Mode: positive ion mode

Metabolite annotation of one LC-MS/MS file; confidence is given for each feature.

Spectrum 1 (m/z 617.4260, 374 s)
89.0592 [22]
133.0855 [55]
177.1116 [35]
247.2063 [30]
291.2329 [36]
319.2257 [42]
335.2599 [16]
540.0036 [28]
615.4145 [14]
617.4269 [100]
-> [M+H]+ of C33H60O10: Nonoxynol-9, CCCCCCCCCc1ccc(OCCOCCOCCOCCOCCOCCOCCOCCOCCO)cc1, or an isomer much like it.
Peak assignments: 89.0592 C4H9O2+ | 133.0855 C6H13O3+ | 177.1116 C8H17O4+ | 247.2063 C17H27O+ | 291.2329 C19H31O2+ | 319.2257 C20H31O3+ | 617.4269 C33H61O10+ precursor
Possible structures for C33H60O10 [M+H]+ (probability): 0.48 Nonoxynol-9, CCCCCCCCCc1ccc(OCCOCCOCCOCCOCCOCCOCCOCCOCCO)cc1 | 0.08 CCC(C)CCC(CC)c1ccc(OCCOCCOCCOCCOCCOCCOCCOCCOCCO)cc1 | 0.05 CCC(C)CC(C)(CC)c1ccc(OCCOCCOCCOCCOCCOCCOCCOCCOCCO)cc1 | 0.04 CCCCCCCCCc1ccccc1OCCOCCOCCOCCOCCOCCOCCOCCOCCO | 0.35 none of these

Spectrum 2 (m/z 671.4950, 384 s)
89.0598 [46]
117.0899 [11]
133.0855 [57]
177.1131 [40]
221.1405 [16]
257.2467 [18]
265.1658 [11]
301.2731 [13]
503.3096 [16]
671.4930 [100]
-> Likely formula C34H70O12 ([M+H]+, ion C34H71O12+). Likely class: Organooxygen compounds.
Peak assignments: 89.0598 C4H9O2+ | 133.0855 C6H13O3+ | 177.1131 C8H17O4+ | 257.2467 C16H33O2+ | 265.1658 C12H25O6+ | 301.2731 C18H37O3+ | 671.4930 C34H71O12+ precursor
Possible structures for C34H70O12 [M+H]+ (probability): 0.45 CCCCCCCCCCCCOCCOCCOCCOCCOCCOCCOCCOCCOCCOCCOCCO | 0.55 none of these

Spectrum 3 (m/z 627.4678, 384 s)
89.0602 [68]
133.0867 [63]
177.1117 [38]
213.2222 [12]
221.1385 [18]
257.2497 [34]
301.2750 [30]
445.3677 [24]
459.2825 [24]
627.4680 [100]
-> Likely formula C32H66O11 ([M+H]+, ion C32H67O11+).
Peak assignments: 89.0602 C4H9O2+ | 133.0867 C6H13O3+ | 177.1117 C8H17O4+ | 213.2222 C14H29O+ | 221.1385 C10H21O5+ | 301.2750 C18H37O3+ | 627.4680 C32H67O11+ precursor
Possible structures for C32H66O11 [M+H]+ (probability): 0.46 CCCCCCCCCCCCOCCOCCOCCOCCOCCOCCOCCOCCOCCOCCO | 0.54 none of these

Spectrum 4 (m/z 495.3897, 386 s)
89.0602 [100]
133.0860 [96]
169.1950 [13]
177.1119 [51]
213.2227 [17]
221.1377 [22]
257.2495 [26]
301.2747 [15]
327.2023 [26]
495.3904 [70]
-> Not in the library, but it fragments like Laureth-5 (CCCCCCCCCCCCOCCOCCOCCOCCOCCO) offset by +88.0524 = +C4H8O2. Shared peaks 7, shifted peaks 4. That gives C26H54O8 ([M+H]+). The scaffold is a hypothesis.
Peak assignments: 89.0602 C4H9O2+ | 133.0860 C6H13O3+ | 169.1950 C12H25+ | 177.1119 C8H17O4+ | 221.1377 C10H21O5+ | 327.2023 C14H31O8+ | 495.3904 C26H55O8+ precursor

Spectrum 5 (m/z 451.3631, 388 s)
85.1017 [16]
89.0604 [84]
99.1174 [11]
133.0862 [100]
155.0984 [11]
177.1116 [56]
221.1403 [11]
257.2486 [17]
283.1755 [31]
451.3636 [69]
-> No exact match. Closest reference: Laureth-5, CCCCCCCCCCCCOCCOCCOCCOCCOCCO ([M+H]+ 407.3367), shifted by +44.0262 (+C2H4O). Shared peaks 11, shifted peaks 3. That gives C24H50O7 ([M+H]+). The scaffold is a hypothesis.
Peak assignments: 85.1017 C6H13+ | 99.1174 C7H15+ | 283.1755 C12H27O7+ | 451.3636 C24H51O7+ precursor

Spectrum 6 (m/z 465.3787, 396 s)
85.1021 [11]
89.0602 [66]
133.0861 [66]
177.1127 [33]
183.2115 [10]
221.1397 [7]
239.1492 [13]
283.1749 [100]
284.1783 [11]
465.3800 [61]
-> Likely formula C25H52O7 ([M+H]+, ion C25H53O7+).
Peak assignments: 85.1021 C6H13+ | 183.2115 C13H27+ | 239.1492 C10H23O6+ | 283.1749 C12H27O7+ | 465.3800 C25H53O7+ precursor
Possible structures for C25H52O7 [M+H]+ (probability): 0.34 CCCCCCCCCCCCCOCCOCCOCCOCCOCCOCCO | 0.13 CC(C)CCCCCCCCCCOCCOCCOCCOCCOCCOCCO | 0.53 none of these

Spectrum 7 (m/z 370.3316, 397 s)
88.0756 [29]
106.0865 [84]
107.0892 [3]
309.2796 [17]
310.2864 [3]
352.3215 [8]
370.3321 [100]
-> C22H43NO3, [M+H]+: FA 18:1 amide of diethanolamine or an isomer (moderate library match).
Peak assignments: 88.0756 C4H10NO+ | 106.0865 C4H12NO2+ | 309.2796 C20H37O2+ (C2H7NO lost) | 352.3215 C22H42NO2+ (H2O lost) | 370.3321 C22H44NO3+ precursor

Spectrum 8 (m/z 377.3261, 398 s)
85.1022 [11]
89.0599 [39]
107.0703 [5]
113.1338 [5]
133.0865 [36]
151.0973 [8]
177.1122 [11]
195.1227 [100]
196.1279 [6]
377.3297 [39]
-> Likely formula C21H44O5 ([M+H]+, ion C21H45O5+). Likely class: Organooxygen compounds.
Peak assignments: 85.1022 C6H13+ | 107.0703 C4H11O3+ | 151.0973 C6H15O4+ | 195.1227 C8H19O5+ | 377.3297 C21H45O5+ precursor
Possible structures for C21H44O5 [M+H]+ (probability): 0.43 2-[2-[2-(2-tridecoxyethoxy)ethoxy]ethoxy]ethanol, CCCCCCCCCCCCCOCCOCCOCCOCCO | 0.05 2-[2-[2-[2-(11-methyldodecoxy)ethoxy]ethoxy]ethoxy]ethanol, CC(C)CCCCCCCCCCOCCOCCOCCOCCO | 0.52 none of these

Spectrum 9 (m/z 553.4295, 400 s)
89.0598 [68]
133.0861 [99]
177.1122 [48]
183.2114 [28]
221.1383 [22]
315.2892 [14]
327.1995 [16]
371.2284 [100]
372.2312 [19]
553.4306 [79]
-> Likely formula C29H60O9 ([M+H]+, ion C29H61O9+). Likely class: Organooxygen compounds.
Peak assignments: 89.0598 C4H9O2+ | 133.0861 C6H13O3+ | 177.1122 C8H17O4+ | 183.2114 C13H27+ | 221.1383 C10H21O5+ | 315.2892 C19H39O3+ | 371.2284 C16H35O9+ | 553.4306 C29H61O9+ precursor
Possible structures for C29H60O9 [M+H]+ (probability): 0.36 CCCCCCCCCCCCCOCCOCCOCCOCCOCCOCCOCCOCCO | 0.05 CC(C)CCCCCCCCCCOCCOCCOCCOCCOCCOCCOCCOCCO | 0.59 none of these

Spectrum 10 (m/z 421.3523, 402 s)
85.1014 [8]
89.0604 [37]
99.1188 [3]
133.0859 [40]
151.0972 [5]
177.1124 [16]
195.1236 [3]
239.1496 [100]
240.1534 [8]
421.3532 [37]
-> Likely formula C23H48O6 ([M+H]+, ion C23H49O6+).
Peak assignments: 85.1014 C6H13+ | 151.0972 C6H15O4+ | 239.1496 C10H23O6+ | 421.3532 C23H49O6+ precursor
Possible structures for C23H48O6 [M+H]+ (probability): 0.46 2-[2-[2-[2-(2-tridecoxyethoxy)ethoxy]ethoxy]ethoxy]ethanol, CCCCCCCCCCCCCOCCOCCOCCOCCOCCO | 0.04 CC(C)CC(C)CC(C)CC(C)COCCOCCOCCOCCOCCO | 0.03 CC(C)CC(C)CCCC(C)CCOCCOCCOCCOCCOCCO | 0.47 none of these

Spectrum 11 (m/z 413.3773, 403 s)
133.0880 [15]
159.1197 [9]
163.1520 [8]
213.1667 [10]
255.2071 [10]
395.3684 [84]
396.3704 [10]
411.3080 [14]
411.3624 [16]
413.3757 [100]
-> Ion formula C29H49O+; adduct and structure open. Likely class: Steroids and steroid derivatives.
Peak assignments: 395.3684 C29H47+ (H2O lost) | 413.3757 C29H49O+ precursor
Possible structures for C29H48O [M+H]+ (probability): 0.25 24-Methylenelophenol, C=C(CCC(C)C1CCC2C3=CCC4C(C)C(O)CCC4(C)C3CCC21C)C(C)C | 0.05 4,4-dimethyl-8,14-cholestadien-3beta-ol, CC(C)CCCC(C)C1CC=C2C3=C(CCC21C)C1(C)CCC(O)C(C)(C)C1CC3 | 0.05 C=CC1CC(O)CC2=CCC3C4CCC(C(C)CCCC(C)C)C4(C)CCC3C21C | 0.65 none of these

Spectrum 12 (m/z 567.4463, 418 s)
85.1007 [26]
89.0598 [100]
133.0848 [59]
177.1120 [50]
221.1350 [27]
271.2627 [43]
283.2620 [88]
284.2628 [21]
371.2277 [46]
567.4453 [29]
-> Likely formula C30H62O9 ([M+H]+, ion C30H63O9+).
Peak assignments: 85.1007 C6H13+ | 89.0598 C4H9O2+ | 177.1120 C8H17O4+ | 271.2627 C17H35O2+ | 283.2620 C18H35O2+ | 371.2277 C16H35O9+ | 567.4453 C30H63O9+ precursor
Possible structures for C30H62O9 [M+H]+ (probability): 0.41 CCCCCCCCCCCCCCOCCOCCOCCOCCOCCOCCOCCOCCO | 0.08 CCCCCCCCCCCCCOCCOCCOCCOCCOCCOCCOCCOCCOC | 0.51 none of these

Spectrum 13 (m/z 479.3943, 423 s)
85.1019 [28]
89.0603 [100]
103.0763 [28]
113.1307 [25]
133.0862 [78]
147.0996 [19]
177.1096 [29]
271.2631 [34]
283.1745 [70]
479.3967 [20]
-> Likely formula C26H54O7 ([M+H]+, ion C26H55O7+). Likely class: Organooxygen compounds.
Peak assignments: 85.1019 C6H13+ | 103.0763 C5H11O2+ | 271.2631 C17H35O2+ | 283.1745 C12H27O7+ | 479.3967 C26H55O7+ precursor
Possible structures for C26H54O7 [M+H]+ (probability): 0.26 3,6,9,12,15,18-Hexaoxadotriacontan-1-ol, CCCCCCCCCCCCCCOCCOCCOCCOCCOCCOCCO | 0.08 CCCCCCCCCCCCCOCCOCCOCCOCCOCCOCCOC | 0.66 none of these

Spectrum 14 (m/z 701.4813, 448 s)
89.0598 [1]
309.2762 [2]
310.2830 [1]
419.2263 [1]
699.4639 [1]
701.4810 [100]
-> Ion formula C36H70NaO11+; adduct and structure open.
Peak assignments: 89.0598 C4H9O2+ | 309.2762 C18H38NaO2+ | 701.4810 C36H70NaO11+ precursor
Possible structures for C36H70O11 [M+Na]+ (probability): 0.46 CCCCCCCCC=CCCCCCCCC(=O)OCCOCCOCCOCCOCCOCCOCCOCCOCCO | 0.54 none of these
